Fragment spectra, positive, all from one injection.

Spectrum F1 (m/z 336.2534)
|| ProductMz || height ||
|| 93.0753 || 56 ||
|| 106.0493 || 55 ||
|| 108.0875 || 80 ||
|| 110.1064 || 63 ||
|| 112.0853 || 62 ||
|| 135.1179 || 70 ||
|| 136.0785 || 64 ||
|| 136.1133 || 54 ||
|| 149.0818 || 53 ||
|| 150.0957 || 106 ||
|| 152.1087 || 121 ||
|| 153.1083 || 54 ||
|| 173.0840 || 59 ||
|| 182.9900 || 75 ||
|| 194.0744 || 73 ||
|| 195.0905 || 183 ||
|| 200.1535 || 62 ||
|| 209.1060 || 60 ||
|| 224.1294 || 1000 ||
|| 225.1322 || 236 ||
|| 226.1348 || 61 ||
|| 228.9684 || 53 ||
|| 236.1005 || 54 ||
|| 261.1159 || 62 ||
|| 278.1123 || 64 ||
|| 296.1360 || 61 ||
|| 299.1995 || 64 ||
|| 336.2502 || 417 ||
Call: Composition C20H34NO3+; not identified further. Eluted at 8.5 min.
Peaks: m/z 106.0493 C3H8NO3+; m/z 224.1294 C12H18NO3+; m/z 336.2502 C20H34NO3+ (precursor)

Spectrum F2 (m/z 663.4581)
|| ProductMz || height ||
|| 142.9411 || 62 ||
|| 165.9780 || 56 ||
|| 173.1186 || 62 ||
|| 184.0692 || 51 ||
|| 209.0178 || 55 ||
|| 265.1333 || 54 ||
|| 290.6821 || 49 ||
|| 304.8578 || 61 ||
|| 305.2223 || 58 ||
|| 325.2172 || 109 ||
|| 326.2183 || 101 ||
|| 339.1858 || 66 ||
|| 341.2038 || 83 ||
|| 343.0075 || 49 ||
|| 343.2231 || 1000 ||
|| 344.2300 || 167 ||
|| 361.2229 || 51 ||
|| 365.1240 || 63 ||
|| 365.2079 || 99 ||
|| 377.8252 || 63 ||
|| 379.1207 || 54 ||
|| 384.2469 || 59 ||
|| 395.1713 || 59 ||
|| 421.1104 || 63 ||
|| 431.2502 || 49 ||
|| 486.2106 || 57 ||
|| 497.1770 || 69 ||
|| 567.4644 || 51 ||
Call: Composition C40H64NaO6+; not identified further. Eluted at 7.3 min.
Peaks: m/z 325.2172 C22H29O2+; m/z 343.2231 C20H32NaO3+; m/z 344.2300 C20H33NaO3+•; m/z 365.2079 C22H30NaO3+

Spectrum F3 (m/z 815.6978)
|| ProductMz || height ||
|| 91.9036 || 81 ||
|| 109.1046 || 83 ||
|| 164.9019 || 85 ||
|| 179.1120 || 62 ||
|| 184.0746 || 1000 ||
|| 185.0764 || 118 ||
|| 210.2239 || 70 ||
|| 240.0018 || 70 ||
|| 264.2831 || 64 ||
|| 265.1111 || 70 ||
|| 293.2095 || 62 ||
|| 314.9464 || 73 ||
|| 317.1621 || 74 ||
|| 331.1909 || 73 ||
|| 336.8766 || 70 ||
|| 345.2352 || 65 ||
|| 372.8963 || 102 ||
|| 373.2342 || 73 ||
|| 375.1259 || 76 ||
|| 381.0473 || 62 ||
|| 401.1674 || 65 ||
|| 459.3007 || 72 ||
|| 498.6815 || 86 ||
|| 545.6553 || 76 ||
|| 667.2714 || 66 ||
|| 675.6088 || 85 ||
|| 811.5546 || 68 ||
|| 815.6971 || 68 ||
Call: Lipid: SM 42:1;O2 (C47H95N2O6P, [M+H]+). Eluted at 8.9 min.
Peaks: m/z 184.0746 C12H10NO+; m/z 293.2095 C18H29O3+; m/z 317.1621 C14H26N2O4P+; m/z 675.6088 C40H84O5P+; m/z 815.6971 C47H96N2O6P+ (precursor)

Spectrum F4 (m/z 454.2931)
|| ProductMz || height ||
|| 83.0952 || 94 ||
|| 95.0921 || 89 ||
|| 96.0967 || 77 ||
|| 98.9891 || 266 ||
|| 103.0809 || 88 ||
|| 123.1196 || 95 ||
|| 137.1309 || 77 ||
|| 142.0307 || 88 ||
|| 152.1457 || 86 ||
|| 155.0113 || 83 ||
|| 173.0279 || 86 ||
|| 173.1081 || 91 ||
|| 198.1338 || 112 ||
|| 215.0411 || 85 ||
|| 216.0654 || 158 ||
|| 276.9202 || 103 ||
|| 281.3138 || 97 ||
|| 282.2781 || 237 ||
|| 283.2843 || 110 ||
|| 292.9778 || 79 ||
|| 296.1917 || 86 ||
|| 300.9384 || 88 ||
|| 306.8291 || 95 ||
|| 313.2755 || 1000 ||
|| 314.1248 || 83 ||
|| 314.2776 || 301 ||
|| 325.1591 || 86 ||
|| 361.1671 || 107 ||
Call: [M+H]+ of LPE 16:0, C21H44NO7P (rule-based lipid annotation). The spectrum gives chain length, not branching or attachment site. Eluted at 6.8 min.
Peaks: m/z 155.0113 C3H8O5P+; m/z 282.2781 C18H36NO+; m/z 313.2755 C19H37O3+

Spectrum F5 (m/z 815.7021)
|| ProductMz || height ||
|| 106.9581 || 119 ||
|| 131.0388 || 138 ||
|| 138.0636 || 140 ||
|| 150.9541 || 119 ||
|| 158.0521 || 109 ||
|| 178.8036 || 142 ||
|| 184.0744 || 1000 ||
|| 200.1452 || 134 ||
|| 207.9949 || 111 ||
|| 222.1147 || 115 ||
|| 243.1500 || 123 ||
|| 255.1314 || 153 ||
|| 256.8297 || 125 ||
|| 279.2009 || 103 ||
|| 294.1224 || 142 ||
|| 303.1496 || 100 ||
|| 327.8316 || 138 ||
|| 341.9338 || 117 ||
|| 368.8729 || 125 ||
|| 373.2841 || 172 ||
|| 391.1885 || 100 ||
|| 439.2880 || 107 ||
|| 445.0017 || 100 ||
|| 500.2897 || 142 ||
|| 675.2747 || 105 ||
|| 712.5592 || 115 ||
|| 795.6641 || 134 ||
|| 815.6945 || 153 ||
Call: [M+H]+ of SM 42:1;O2, C47H95N2O6P (rule-based lipid annotation). Eluted at 8.4 min.
Peaks: m/z 184.0744 C5H15NO4P+; m/z 373.2841 C23H37N2O2+; m/z 815.6945 C47H96N2O6P+ (precursor)

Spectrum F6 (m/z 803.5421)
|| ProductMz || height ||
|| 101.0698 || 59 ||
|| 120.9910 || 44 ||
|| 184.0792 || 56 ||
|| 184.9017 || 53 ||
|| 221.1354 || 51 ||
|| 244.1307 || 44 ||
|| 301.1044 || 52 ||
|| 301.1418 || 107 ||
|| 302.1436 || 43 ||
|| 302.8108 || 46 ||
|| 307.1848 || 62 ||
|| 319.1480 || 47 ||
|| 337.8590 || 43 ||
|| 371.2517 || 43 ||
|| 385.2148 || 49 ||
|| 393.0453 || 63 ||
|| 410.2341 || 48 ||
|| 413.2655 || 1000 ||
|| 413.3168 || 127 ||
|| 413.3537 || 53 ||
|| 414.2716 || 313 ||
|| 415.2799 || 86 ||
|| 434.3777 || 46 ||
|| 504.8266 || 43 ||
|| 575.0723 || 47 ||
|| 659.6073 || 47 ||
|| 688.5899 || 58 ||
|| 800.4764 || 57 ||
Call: Composition C48H76NaO8+; not identified further. Class: Steroids and steroid derivatives. Eluted at 9.9 min.
Peaks: m/z 301.1044 C15H18NaO5+; m/z 319.1480 C25H19+; m/z 413.2655 C24H38NaO4+; m/z 415.2799 C24H40NaO4+

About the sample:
Species: Mus musculus
Instrument: maXis
Genotype: germ free
Method: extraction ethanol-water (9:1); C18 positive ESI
Extract: ethanol-water (9:1)
Sex: female
Health: healthy
Title: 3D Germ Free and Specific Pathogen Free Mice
